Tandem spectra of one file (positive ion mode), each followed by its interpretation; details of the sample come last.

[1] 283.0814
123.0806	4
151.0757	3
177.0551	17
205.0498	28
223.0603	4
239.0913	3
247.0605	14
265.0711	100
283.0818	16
Ion C13H15O7+, likely [M+H]+ of C13H14O7; structure open. Confidence 0.95. Observed at 13.6 min.
Peak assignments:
m/z 283.0818 C13H15O7+ (precursor)
m/z 265.0711 C13H13O6+
m/z 247.0605 C13H11O5+
m/z 205.0498 C11H9O4+
m/z 177.0551 C10H9O3+

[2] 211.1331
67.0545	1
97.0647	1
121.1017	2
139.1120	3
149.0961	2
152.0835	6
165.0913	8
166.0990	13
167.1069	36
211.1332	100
Composition C12H19O3+; not identified further. Class: Pyrans. Confidence 1.00. Observed at 13.8 min.
Peak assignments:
m/z 211.1332 C12H19O3+ (precursor)
m/z 167.1069 C10H15O2+
m/z 166.0990 C10H14O2+•
m/z 165.0913 C10H13O2+
m/z 152.0835 C9H12O2+•
m/z 149.0961 C10H13O+
m/z 139.1120 C9H15O+
m/z 121.1017 C9H13+

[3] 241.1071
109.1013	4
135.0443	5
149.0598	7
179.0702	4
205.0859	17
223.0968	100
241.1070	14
Ion C12H17O5+, likely [M+H]+ of C12H16O5; structure open. Confidence 1.00. Observed at 14.3 min.
Structure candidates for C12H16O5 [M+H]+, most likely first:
0.10 CMPF, CCCc1oc(CCC(=O)O)c(C(=O)O)c1C
0.09 phenol A acid, Cc1c(C(C)C(C)O)cc(O)c(C(=O)O)c1O
0.06 2,5-dipropylfuran-3,4-dicarboxylic acid, CCCc1oc(CCC)c(C(=O)O)c1C(=O)O
0.75 not listed
Peak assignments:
m/z 241.1070 C12H17O5+ (precursor)
m/z 223.0968 C12H15O4+
m/z 205.0859 C12H13O3+
m/z 179.0702 C10H11O3+
m/z 149.0598 C9H9O2+
m/z 135.0443 C8H7O2+
m/z 109.1013 C8H13+

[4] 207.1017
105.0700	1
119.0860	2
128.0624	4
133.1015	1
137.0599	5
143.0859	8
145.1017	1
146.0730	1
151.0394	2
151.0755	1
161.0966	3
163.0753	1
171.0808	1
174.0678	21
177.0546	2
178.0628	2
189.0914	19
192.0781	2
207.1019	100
Ion C12H15O3+, likely [M+H]+ of C12H14O3; structure open. Confidence 0.97. Observed at 14.4 min.
Structure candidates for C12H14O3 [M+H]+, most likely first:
0.24 7,8-dihydroxy-4,5-dimethyl-3,4-dihydro-2H-naphthalen-1-one, Cc1cc(O)c(O)c2c1C(C)CCC2=O
0.76 not listed
Peak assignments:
m/z 207.1019 C12H15O3+ (precursor)
m/z 189.0914 C12H13O2+
m/z 177.0546 C10H9O3+
m/z 174.0678 C11H10O2+•
m/z 171.0808 C12H11O+
m/z 161.0966 C11H13O+
m/z 151.0394 C8H7O3+
m/z 143.0859 C11H11+
m/z 137.0599 C8H9O2+
m/z 128.0624 C10H8+•
m/z 119.0860 C9H11+

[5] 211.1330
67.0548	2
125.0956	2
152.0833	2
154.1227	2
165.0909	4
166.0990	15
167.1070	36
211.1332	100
Ion C12H19O3+, likely [M+H]+ of C12H18O3; structure open. Class: Pyrans. Confidence 0.98. Observed at 14.8 min.
Peak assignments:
m/z 211.1332 C12H19O3+ (precursor)
m/z 167.1070 C10H15O2+
m/z 166.0990 C10H14O2+•
m/z 165.0909 C10H13O2+
m/z 125.0956 C8H13O+
m/z 67.0548 C5H7+

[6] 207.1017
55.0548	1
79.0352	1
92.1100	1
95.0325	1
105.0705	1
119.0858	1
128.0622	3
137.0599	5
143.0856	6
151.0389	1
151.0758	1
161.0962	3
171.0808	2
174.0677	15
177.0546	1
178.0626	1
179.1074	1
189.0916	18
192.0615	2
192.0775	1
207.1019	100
Ion C12H15O3+, likely [M+H]+ of C12H14O3; structure open. Confidence 0.97. Observed at 14.8 min.
Structure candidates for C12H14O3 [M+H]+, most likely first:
0.24 7,8-dihydroxy-4,5-dimethyl-3,4-dihydro-2H-naphthalen-1-one, Cc1cc(O)c(O)c2c1C(C)CCC2=O
0.76 not listed
Peak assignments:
m/z 207.1019 C12H15O3+ (precursor)
m/z 189.0916 C12H13O2+
m/z 179.1074 C11H15O2+
m/z 177.0546 C10H9O3+
m/z 174.0677 C11H10O2+•
m/z 171.0808 C12H11O+
m/z 161.0962 C11H13O+
m/z 151.0758 C9H11O2+
m/z 151.0389 C8H7O3+
m/z 143.0856 C11H11+
m/z 137.0599 C8H9O2+
m/z 128.0622 C10H8+•
m/z 119.0858 C9H11+
m/z 105.0705 C8H9+

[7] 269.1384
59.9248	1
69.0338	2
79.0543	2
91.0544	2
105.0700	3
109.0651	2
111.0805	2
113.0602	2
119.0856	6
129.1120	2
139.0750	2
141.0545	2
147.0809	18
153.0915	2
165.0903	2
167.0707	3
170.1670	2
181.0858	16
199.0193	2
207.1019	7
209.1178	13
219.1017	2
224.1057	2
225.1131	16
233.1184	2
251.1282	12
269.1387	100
Ion C14H21O5+, likely [M+H]+ of C14H20O5; structure open. Confidence 0.94. Observed at 15.0 min.
Structure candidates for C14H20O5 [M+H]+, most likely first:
0.18 COc1cc(C(C)=CC(C)(O)C(C)O)oc(=O)c1C
0.82 not listed
Peak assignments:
m/z 269.1387 C14H21O5+ (precursor)
m/z 251.1282 C14H19O4+
m/z 233.1184 C14H17O3+
m/z 225.1131 C12H17O4+
m/z 224.1057 C12H16O4+•
m/z 219.1017 C13H15O3+
m/z 209.1178 C12H17O3+
m/z 207.1019 C12H15O3+
m/z 181.0858 C10H13O3+
m/z 167.0707 C9H11O3+
m/z 153.0915 C9H13O2+
m/z 147.0809 C10H11O+
m/z 141.0545 C7H9O3+
m/z 139.0750 C8H11O2+
m/z 119.0856 C9H11+
m/z 113.0602 C6H9O2+
m/z 111.0805 C7H11O+
m/z 109.0651 C7H9O+
m/z 105.0700 C8H9+
m/z 91.0544 C7H7+
m/z 79.0543 C6H7+
m/z 69.0338 C4H5O+

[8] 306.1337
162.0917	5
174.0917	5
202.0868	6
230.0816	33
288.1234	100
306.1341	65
Ion C16H20NO5+, likely [M+H]+ of C16H19NO5; structure open. Confidence 0.86. Observed at 15.0 min.
Structure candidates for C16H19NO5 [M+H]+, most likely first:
0.14 zanthodioline, COc1cccc2c3c(c(=O)n(C)c12)C(O)C(O)C(C)(C)O3
0.86 not listed
Peak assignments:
m/z 306.1341 C16H20NO5+ (precursor)
m/z 288.1234 C16H18NO4+
m/z 230.0816 C13H12NO3+
m/z 202.0868 C12H12NO2+
m/z 174.0917 C11H12NO+
m/z 162.0917 C10H12NO+

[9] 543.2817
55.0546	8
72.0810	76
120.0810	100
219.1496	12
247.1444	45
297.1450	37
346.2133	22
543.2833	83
Ion C28H39N4O7+, likely [M+H]+ of C28H38N4O7; structure open. Class: Carboxylic acids and derivatives. Confidence 1.00. Observed at 15.3 min.
Structure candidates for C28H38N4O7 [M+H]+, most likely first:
0.11 CC(C)C(NC(=O)C(N)Cc1ccccc1)C(=O)NC(C(=O)NC(Cc1ccc(O)c(O)c1)C(=O)O)C(C)C (in silico)
0.89 not listed
Peak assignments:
m/z 543.2833 C28H39N4O7+ (precursor)
m/z 346.2133 C19H28N3O3+
m/z 297.1450 C14H21N2O5+
m/z 247.1444 C14H19N2O2+
m/z 219.1496 C13H19N2O+
m/z 120.0810 C8H10N+
m/z 72.0810 C4H10N+
m/z 55.0546 C4H7+

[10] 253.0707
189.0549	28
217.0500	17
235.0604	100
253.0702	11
Ion C12H13O6+, likely [M+H]+ of C12H12O6; structure open. Confidence 0.97. Observed at 15.3 min.
Peak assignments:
m/z 253.0702 C12H13O6+ (precursor)
m/z 235.0604 C12H11O5+
m/z 217.0500 C12H9O4+
m/z 189.0549 C11H9O3+

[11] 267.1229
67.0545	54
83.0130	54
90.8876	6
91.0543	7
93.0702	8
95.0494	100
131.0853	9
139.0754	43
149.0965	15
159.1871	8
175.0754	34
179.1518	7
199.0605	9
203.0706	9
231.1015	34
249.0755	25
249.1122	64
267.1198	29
Composition C14H19O5+; not identified further. Confidence 1.00. Observed at 15.4 min.
Peak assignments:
m/z 249.1122 C14H17O4+
m/z 231.1015 C14H15O3+
m/z 203.0706 C12H11O3+
m/z 199.0605 C9H11O5+
m/z 175.0754 C11H11O2+
m/z 149.0965 C10H13O+
m/z 139.0754 C8H11O2+
m/z 131.0853 C10H11+
m/z 95.0494 C6H7O+
m/z 93.0702 C7H9+
m/z 91.0543 C7H7+
m/z 83.0130 C4H3O2+
m/z 67.0545 C5H7+

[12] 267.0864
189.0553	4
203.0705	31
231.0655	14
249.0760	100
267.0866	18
Ion C13H15O6+, likely [M+H]+ of C13H14O6; structure open. Confidence 0.96. Observed at 15.7 min.
Peak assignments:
m/z 267.0866 C13H15O6+ (precursor)
m/z 249.0760 C13H13O5+
m/z 231.0655 C13H11O4+
m/z 203.0705 C12H11O3+
m/z 189.0553 C11H9O3+

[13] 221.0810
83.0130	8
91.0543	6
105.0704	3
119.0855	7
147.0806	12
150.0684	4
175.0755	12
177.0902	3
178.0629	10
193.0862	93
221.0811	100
Composition C12H13O4+; not identified further. Confidence 0.99. Observed at 15.7 min.
Peak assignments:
m/z 221.0811 C12H13O4+ (precursor)
m/z 193.0862 C11H13O3+
m/z 178.0629 C10H10O3+•
m/z 175.0755 C11H11O2+
m/z 147.0806 C10H11O+
m/z 119.0855 C9H11+
m/z 91.0543 C7H7+
m/z 83.0130 C4H3O2+

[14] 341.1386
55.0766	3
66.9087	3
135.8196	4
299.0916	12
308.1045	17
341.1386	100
Composition C20H21O5+; not identified further. Confidence 0.96. Observed at 15.8 min.
Peak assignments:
m/z 341.1386 C20H21O5+ (precursor)
m/z 308.1045 C19H16O4+•
m/z 299.0916 C17H15O5+

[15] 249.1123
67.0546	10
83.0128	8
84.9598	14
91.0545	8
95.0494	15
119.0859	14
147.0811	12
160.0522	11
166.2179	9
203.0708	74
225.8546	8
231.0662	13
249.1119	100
Composition C14H17O4+; not identified further. Confidence 0.99. Observed at 15.8 min.
Peak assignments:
m/z 249.1119 C14H17O4+ (precursor)
m/z 203.0708 C12H11O3+
m/z 160.0522 C10H8O2+•
m/z 147.0811 C10H11O+
m/z 119.0859 C9H11+
m/z 95.0494 C6H7O+
m/z 91.0545 C7H7+
m/z 83.0128 C4H3O2+
m/z 67.0546 C5H7+

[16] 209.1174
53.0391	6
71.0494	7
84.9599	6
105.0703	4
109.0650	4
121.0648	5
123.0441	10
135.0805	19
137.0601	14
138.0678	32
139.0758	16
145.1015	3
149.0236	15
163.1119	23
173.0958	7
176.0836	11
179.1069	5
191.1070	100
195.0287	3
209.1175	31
Ion C12H17O3+, likely [M+H]+ of C12H16O3; structure open. Confidence 0.91. Observed at 15.8 min.
Peak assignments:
m/z 209.1175 C12H17O3+ (precursor)
m/z 191.1070 C12H15O2+
m/z 179.1069 C11H15O2+
m/z 176.0836 C11H12O2+•
m/z 173.0958 C12H13O+
m/z 163.1119 C11H15O+
m/z 139.0758 C8H11O2+
m/z 138.0678 C8H10O2+•
m/z 137.0601 C8H9O2+
m/z 135.0805 C9H11O+
m/z 123.0441 C7H7O2+
m/z 121.0648 C8H9O+
m/z 109.0650 C7H9O+
m/z 71.0494 C4H7O+
m/z 53.0391 C4H5+

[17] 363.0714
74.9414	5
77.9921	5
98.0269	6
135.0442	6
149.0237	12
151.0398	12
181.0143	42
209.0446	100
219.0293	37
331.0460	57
Ion C17H15O9+, likely [M+H]+ of C17H14O9; structure open. Class: Benzene and substituted derivatives. Confidence 0.93. Observed at 15.8 min.
Structure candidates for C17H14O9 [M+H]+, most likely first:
0.19 COC(=O)c1cc(O)cc(OC)c1C(=O)c1c(O)cc(C(=O)O)cc1O (in silico)
0.81 not listed
Peak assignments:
m/z 331.0460 C16H11O8+
m/z 219.0293 C11H7O5+
m/z 209.0446 C10H9O5+
m/z 181.0143 C8H5O5+
m/z 151.0398 C8H7O3+
m/z 149.0237 C8H5O3+
m/z 135.0442 C8H7O2+

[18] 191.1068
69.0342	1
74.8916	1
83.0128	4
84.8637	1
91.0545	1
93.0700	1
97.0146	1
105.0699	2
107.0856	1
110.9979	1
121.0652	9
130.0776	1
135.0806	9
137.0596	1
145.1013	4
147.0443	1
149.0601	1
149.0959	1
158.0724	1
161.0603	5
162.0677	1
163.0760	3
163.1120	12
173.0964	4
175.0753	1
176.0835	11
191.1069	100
Composition C12H15O2+; not identified further. Confidence 1.00. Observed at 15.8 min.
Peak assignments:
m/z 191.1069 C12H15O2+ (precursor)
m/z 176.0835 C11H12O2+•
m/z 175.0753 C11H11O2+
m/z 173.0964 C12H13O+
m/z 163.1120 C11H15O+
m/z 163.0760 C10H11O2+
m/z 162.0677 C10H10O2+•
m/z 161.0603 C10H9O2+
m/z 158.0724 C11H10O+•
m/z 149.0959 C10H13O+
m/z 149.0601 C9H9O2+
m/z 147.0443 C9H7O2+
m/z 145.1013 C11H13+
m/z 137.0596 C8H9O2+
m/z 135.0806 C9H11O+
m/z 121.0652 C8H9O+
m/z 107.0856 C8H11+
m/z 105.0699 C8H9+
m/z 93.0700 C7H9+
m/z 91.0545 C7H7+
m/z 83.0128 C4H3O2+
m/z 69.0342 C4H5O+

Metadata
Organism: Eurotium cristatum
Study: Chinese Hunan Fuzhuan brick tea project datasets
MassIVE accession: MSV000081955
